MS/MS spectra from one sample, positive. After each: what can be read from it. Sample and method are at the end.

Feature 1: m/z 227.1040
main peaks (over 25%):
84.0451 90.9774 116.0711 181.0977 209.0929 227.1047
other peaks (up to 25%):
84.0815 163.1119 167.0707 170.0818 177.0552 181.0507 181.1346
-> Likely formula C10H14N2O4 ([M+H]+, ion C10H15N2O4+). Class: Carboxylic acids and derivatives. Eluted at 0.9 min.
Peak assignments: 209.0929 = C10H13N2O3+ loss of H2O; 181.0977 = C9H13N2O2+ loss of CH2O2; 170.0818 = C8H12NO3+ loss of C2H3NO; 167.0707 = C9H11O3+ loss of CH4N2O; 116.0711 = C5H10NO2+; 84.0815 = C5H10N+; 84.0451 = C4H6NO+
Candidates for C10H14N2O4 [M+H]+, with the chance of each: 0.29 PyroGlu-Pro, O=C1CCC(C(=O)N2CCCC2C(=O)O)N1; 0.05 CC1=NC(C(=O)N2CCCC2C(=O)O)CO1; 0.03 Cyclo(Pro-Glu), O=C(O)CCC1NC(=O)C2CCCN2C1=O; 0.63 other

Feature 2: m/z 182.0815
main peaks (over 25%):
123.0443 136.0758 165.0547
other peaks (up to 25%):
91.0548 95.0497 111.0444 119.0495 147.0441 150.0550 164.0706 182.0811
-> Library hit: Tyrosine; C9H11NO3; [M+H]+; NC(Cc1ccc(O)cc1)C(=O)O. Compound class: Organic acids and derivatives / Carboxylic acids and derivatives. Eluted at 0.5 min.
Peak assignments: 182.0811 = C9H12NO3+ precursor; 165.0547 = C9H9O3+ loss of NH3; 147.0441 = C9H7O2+ loss of H2O + NH3; 136.0758 = C8H10NO+ loss of CH2O2; 123.0443 = C7H7O2+ loss of C2H5NO; 119.0495 = C8H7O+ loss of CH5NO2; 95.0497 = C6H7O+ loss of C3H5NO2; 91.0548 = C7H7+ loss of C2H5NO3

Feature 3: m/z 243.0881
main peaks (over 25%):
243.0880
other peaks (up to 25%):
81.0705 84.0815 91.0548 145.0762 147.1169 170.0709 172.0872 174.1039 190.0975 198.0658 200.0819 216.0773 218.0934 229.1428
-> Level 2: lumichrome | C12H10N4O2 | [M+H]+ | Cc1cc2nc3[nH]c(=O)[nH]c(=O)c3nc2cc1C. Eluted at 0.0 min.
Peak assignments: 243.0880 = C12H11N4O2+ precursor; 216.0773 = C11H10N3O2+ loss of HCN; 200.0819 = C11H10N3O+ loss of HNCO; 198.0658 = C11H8N3O+ loss of CH3NO; 172.0872 = C10H10N3+ loss of C2HNO2

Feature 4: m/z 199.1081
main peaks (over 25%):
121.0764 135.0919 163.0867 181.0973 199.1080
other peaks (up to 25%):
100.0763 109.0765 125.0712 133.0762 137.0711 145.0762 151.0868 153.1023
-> Likely formula C9H14N2O3 ([M+H]+, ion C9H15N2O3+). Class: Diazines. Eluted at 0.8 min.
Peak assignments: 199.1080 = C9H15N2O3+ precursor; 181.0973 = C9H13N2O2+ loss of H2O; 163.0867 = C9H11N2O+ loss of 2 H2O; 153.1023 = C8H13N2O+ loss of CH2O2; 151.0868 = C8H11N2O+ loss of CH4O2; 145.0762 = C9H9N2+ loss of 3 H2O; 137.0711 = C7H9N2O+ loss of C2H6O2; 135.0919 = C8H11N2+ loss of CH2O2 + H2O; 133.0762 = C8H9N2+ loss of CH6O3; 125.0712 = C6H9N2O+ loss of C3H6O2; 121.0764 = C7H9N2+ loss of C2H6O3; 109.0765 = C6H9N2+ loss of C3H6O3; 100.0763 = C5H10NO+ loss of C4H5NO2
Candidates for C9H14N2O3 [M+H]+, with the chance of each: 0.26 2-Methyl-3-(2',3',4'-trihydroxybutyl)pyrazine, Cc1nccnc1CC(O)C(O)CO; 0.22 4-(6-methylpyrazin-2-yl)butane-1,2,3-triol, Cc1cncc(CC(O)C(O)CO)n1; 0.52 other

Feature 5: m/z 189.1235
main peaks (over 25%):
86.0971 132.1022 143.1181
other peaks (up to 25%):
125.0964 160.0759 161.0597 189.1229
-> Likely formula C8H16N2O3 ([M+H]+, ion C8H17N2O3+). Class: Carboxylic acids and derivatives. Eluted at 1.0 min.
Peak assignments: 189.1229 = C8H17N2O3+ precursor; 143.1181 = C7H15N2O+ loss of CH2O2; 132.1022 = C6H14NO2+ loss of C2H3NO; 86.0971 = C5H12N+
Candidates for C8H16N2O3 [M+H]+, with the chance of each: 0.15 Gly-Ile, CCC(C)C(NC(=O)CN)C(=O)O; 0.12 Gly-Leu, CC(C)CC(NC(=O)CN)C(=O)O; 0.73 other

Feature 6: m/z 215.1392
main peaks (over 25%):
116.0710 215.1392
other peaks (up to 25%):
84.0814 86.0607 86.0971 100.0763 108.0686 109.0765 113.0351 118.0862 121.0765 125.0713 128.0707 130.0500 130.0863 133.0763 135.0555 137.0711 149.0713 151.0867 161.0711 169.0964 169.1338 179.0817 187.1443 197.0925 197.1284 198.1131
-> Likely formula C10H18N2O3 ([M+H]+, ion C10H19N2O3+). Class: Carboxylic acids and derivatives. Eluted at 0.5 min.
Peak assignments: 215.1392 = C10H19N2O3+ precursor; 197.1284 = C10H17N2O2+ loss of H2O; 187.1443 = C9H19N2O2+ loss of CO; 169.1338 = C9H17N2O+ loss of CH2O2; 151.0867 = C8H11N2O+ loss of C2H8O2; 137.0711 = C7H9N2O+ loss of C3H10O2; 135.0555 = C7H7N2O+ loss of C3H12O2; 133.0763 = C8H9N2+ loss of C2H10O3; 128.0707 = C6H10NO2+ loss of C4H9NO; 125.0713 = C6H9N2O+ loss of C4H10O2; 121.0765 = C7H9N2+ loss of C3H10O3; 116.0710 = C5H10NO2+ loss of C5H9NO; 109.0765 = C6H9N2+; 86.0971 = C5H12N+; 86.0607 = C4H8NO+; 84.0814 = C5H10N+
Candidates for C10H18N2O3 [M+H]+, with the chance of each: 0.18 H-Pro-Val-OH, CC(C)C(NC(=O)C1CCCN1)C(=O)O; 0.04 Valylproline, CC(C)C(N)C(=O)N1CCCC1C(=O)O; 0.78 other

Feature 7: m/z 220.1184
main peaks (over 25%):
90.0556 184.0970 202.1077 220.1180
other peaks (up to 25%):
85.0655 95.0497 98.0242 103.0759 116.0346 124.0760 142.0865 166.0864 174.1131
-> C9H17NO5, seen as [M+H]+. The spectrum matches pantothenic acid, CC(C)(CO)C(O)C(=O)NCCC(=O)O (MSI level 2). Belongs to Organic oxygen compounds / Organooxygen compounds. Eluted at 1.0 min.
Peak assignments: 220.1180 = C9H18NO5+ precursor; 202.1077 = C9H16NO4+ loss of H2O; 184.0970 = C9H14NO3+ loss of 2 H2O; 174.1131 = C8H16NO3+ loss of CH2O2; 166.0864 = C9H12NO2+ loss of 3 H2O; 142.0865 = C7H12NO2+ loss of C2H6O3; 124.0760 = C7H10NO+ loss of C2H8O4; 116.0346 = C4H6NO3+; 103.0759 = C5H11O2+; 98.0242 = C4H4NO2+; 95.0497 = C6H7O+; 90.0556 = C3H8NO2+; 85.0655 = C5H9O+

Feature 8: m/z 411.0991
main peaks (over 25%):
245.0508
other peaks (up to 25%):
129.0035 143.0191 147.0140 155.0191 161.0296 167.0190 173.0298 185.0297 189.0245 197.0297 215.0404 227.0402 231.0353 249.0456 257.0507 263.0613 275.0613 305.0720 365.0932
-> Not annotated. Eluted at 0.3 min.

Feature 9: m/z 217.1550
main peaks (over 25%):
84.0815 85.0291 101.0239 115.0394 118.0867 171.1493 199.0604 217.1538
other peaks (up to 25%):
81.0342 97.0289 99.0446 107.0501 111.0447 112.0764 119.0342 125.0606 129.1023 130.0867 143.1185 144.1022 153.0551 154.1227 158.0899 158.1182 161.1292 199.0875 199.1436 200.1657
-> Likely formula C10H20N2O3 ([M+H]+, ion C10H21N2O3+). Class: Carboxylic acids and derivatives. Eluted at 0.6 min.
Peak assignments: 217.1538 = C10H21N2O3+ precursor; 199.1436 = C10H19N2O2+ loss of H2O; 171.1493 = C9H19N2O+ loss of CH2O2; 161.1292 = C7H17N2O2+ loss of C3H4O; 158.1182 = C8H16NO2+ loss of C2H5NO; 154.1227 = C9H16NO+ loss of CH5NO2; 144.1022 = C7H14NO2+ loss of C3H7NO; 143.1185 = C7H15N2O+ loss of C3H6O2; 130.0867 = C6H12NO2+ loss of C4H9NO; 129.1023 = C6H13N2O+ loss of C4H8O2; 118.0867 = C5H12NO2+ loss of C5H9NO; 115.0394 = C5H7O3+; 111.0447 = C6H7O2+; 101.0239 = C4H5O3+; 99.0446 = C5H7O2+; 97.0289 = C5H5O2+; 85.0291 = C4H5O2+; 84.0815 = C5H10N+

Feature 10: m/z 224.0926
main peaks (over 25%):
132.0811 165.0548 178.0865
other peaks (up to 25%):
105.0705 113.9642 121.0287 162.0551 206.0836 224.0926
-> Composition C11H14NO4+; not identified further. Class: Carboxylic acids and derivatives. Eluted at 1.0 min.
Peak assignments: 224.0926 = C11H14NO4+ precursor; 178.0865 = C10H12NO2+ loss of CH2O2; 165.0548 = C9H9O3+ loss of C2H5NO; 162.0551 = C9H8NO2+ loss of C2H6O2; 132.0811 = C9H10N+ loss of C2H4O4; 121.0287 = C7H5O2+; 105.0705 = C8H9+

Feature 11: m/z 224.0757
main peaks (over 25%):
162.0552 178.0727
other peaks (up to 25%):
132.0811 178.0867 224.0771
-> Not annotated. Eluted at 0.8 min.

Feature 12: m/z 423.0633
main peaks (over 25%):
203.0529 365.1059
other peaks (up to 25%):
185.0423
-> No confident match or formula. Eluted at 0.3 min.

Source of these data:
Sample origin: Mus musculus
Acquired on: Q Exactive
Study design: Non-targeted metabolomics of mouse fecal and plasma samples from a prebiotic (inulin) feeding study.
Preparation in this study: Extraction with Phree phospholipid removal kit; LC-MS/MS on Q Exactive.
Run details: extract: Phree phospholipid removal kit; treatment: inulin prebiotic
Project: Plasma and Fecal Samples
Tags: metabolomics, plasma
